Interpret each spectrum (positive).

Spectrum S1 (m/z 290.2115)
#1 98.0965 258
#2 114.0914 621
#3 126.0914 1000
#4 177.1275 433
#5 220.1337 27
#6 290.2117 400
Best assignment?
Ion formula probably C18H28NO2+. tR 620 s.
Peaks:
98.0965: C6H12N+ loss of C12H16O2
114.0914: C6H12NO+ loss of C12H16O
126.0914: C7H12NO+ loss of C11H16O
177.1275: C12H17O+ loss of C6H11NO
290.2117: C18H28NO2+ (precursor)

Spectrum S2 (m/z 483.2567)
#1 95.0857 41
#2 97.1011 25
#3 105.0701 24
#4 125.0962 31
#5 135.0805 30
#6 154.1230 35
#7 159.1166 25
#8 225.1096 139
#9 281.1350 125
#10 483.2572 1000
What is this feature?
C23H40NaO9+; most likely C23H40O9 as [M+Na]+. No structure assigned. tR 606 s.
Peaks:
95.0857: C7H11+
97.1011: C7H13+
105.0701: C8H9+
125.0962: C8H13O+
135.0805: C9H11O+
159.1166: C12H15+
225.1096: C10H18NaO4+
483.2572: C23H40NaO9+ (precursor)

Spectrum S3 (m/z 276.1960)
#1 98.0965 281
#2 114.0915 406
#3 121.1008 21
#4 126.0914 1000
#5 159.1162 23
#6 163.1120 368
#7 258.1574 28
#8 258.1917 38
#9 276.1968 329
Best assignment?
Composition C17H26NO2+; not identified further. tR 603 s.
Peaks:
98.0965: C6H12N+ loss of C11H14O2
114.0915: C6H12NO+ loss of C11H14O
126.0914: C7H12NO+ loss of C10H14O
163.1120: C11H15O+ loss of C6H11NO
276.1968: C17H26NO2+ (precursor)

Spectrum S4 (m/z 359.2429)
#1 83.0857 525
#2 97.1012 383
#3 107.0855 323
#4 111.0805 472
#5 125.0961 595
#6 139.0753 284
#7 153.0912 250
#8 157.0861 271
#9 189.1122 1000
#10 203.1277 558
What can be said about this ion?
Composition C19H35O6+; not identified further. tR 613 s.
Peaks:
83.0857: C6H11+
97.1012: C7H13+
107.0855: C8H11+
111.0805: C7H11O+
125.0961: C8H13O+
139.0753: C8H11O2+
153.0912: C9H13O2+
157.0861: C8H13O3+
189.1122: C9H17O4+ loss of C10H18O2
203.1277: C10H19O4+ loss of C9H16O2

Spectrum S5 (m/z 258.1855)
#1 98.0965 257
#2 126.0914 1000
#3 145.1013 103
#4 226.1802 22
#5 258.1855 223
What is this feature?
Composition C17H24NO+; not identified further. tR 578 s.
Peaks:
98.0965: C6H12N+ loss of C11H12O
126.0914: C7H12NO+ loss of C10H12
145.1013: C11H13+ loss of C6H11NO
258.1855: C17H24NO+ (precursor)

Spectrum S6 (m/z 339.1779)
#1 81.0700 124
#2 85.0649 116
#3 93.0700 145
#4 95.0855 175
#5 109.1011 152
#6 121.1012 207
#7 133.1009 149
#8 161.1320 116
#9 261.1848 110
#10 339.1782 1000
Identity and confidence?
C16H28NaO6+; most likely C16H28O6 as [M+Na]+. No structure assigned. Another ion of the same compound would help confirm this. tR 601 s.
Peaks:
81.0700: C6H9+
85.0649: C5H9O+
93.0700: C7H9+
95.0855: C7H11+
109.1011: C8H13+
121.1012: C9H13+
133.1009: C10H13+
161.1320: C12H17+ loss of C4H11NaO6
339.1782: C16H28NaO6+ (precursor)

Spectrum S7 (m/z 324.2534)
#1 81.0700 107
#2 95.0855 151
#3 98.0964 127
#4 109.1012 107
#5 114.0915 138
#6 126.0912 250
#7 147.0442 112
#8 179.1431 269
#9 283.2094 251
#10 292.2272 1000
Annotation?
Composition C19H34NO3+; not identified further. tR 636 s.
Peaks:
81.0700: C6H9+
95.0855: C7H11+
98.0964: C6H12N+
109.1012: C8H13+
114.0915: C6H12NO+
126.0912: C7H12NO+ loss of C12H22O2
147.0442: C9H7O2+ loss of C10H27NO
179.1431: C12H19O+ loss of C7H15NO2
292.2272: C18H30NO2+ loss of CH4O

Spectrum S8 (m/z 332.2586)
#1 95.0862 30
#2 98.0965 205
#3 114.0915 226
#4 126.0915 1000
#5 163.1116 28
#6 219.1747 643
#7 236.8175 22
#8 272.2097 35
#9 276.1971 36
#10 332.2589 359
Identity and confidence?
C21H34NO2+; most likely C21H33NO2 as [M+H]+. No structure assigned. tR 661 s.
Peaks:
98.0965: C6H12N+
114.0915: C6H12NO+
126.0915: C7H12NO+
219.1747: C15H23O+ loss of C6H11NO
332.2589: C21H34NO2+ (precursor)
Chance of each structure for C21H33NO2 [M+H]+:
0.41 1-[(3,5-ditert-butyl-4-hydroxyphenyl)methyl]azepan-2-one, CC(C)(C)c1cc(CN2CCCCCC2=O)cc(C(C)(C)C)c1O
0.59 something else

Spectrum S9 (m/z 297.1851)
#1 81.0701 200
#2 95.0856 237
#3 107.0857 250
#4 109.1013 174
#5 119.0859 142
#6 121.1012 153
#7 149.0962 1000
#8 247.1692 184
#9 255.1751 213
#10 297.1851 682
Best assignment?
Composition C20H25O2+; not identified further. tR 605 s.
Peaks:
81.0701: C6H9+
95.0856: C7H11+
107.0857: C8H11+ loss of C12H14O2
109.1013: C8H13+ loss of C12H12O2
119.0859: C9H11+ loss of C11H14O2
121.1012: C9H13+ loss of C11H12O2
149.0962: C10H13O+ loss of C10H12O
247.1692: C16H23O2+ loss of C4H2
255.1751: C18H23O+ loss of C2H2O
297.1851: C20H25O2+ (precursor)

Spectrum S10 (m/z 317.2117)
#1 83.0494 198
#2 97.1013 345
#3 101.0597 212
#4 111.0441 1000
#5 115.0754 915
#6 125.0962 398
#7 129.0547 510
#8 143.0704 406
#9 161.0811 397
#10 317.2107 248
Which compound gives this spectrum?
Composition C20H29O3+; not identified further. tR 599 s.
Peaks:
83.0494: C5H7O+
97.1013: C7H13+
101.0597: C5H9O2+
111.0441: C6H7O2+
115.0754: C6H11O2+
125.0962: C8H13O+ loss of C12H16O2
129.0547: C6H9O3+ loss of C14H20
143.0704: C7H11O3+ loss of C13H18
317.2107: C20H29O3+ (precursor)

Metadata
Source given for the study: environmental samples
MS platform: Q Exactive
Setting: coral reef
Material: reef water dissolved organic matter
Study: Moorea2021 Diel PearlJam Recharge
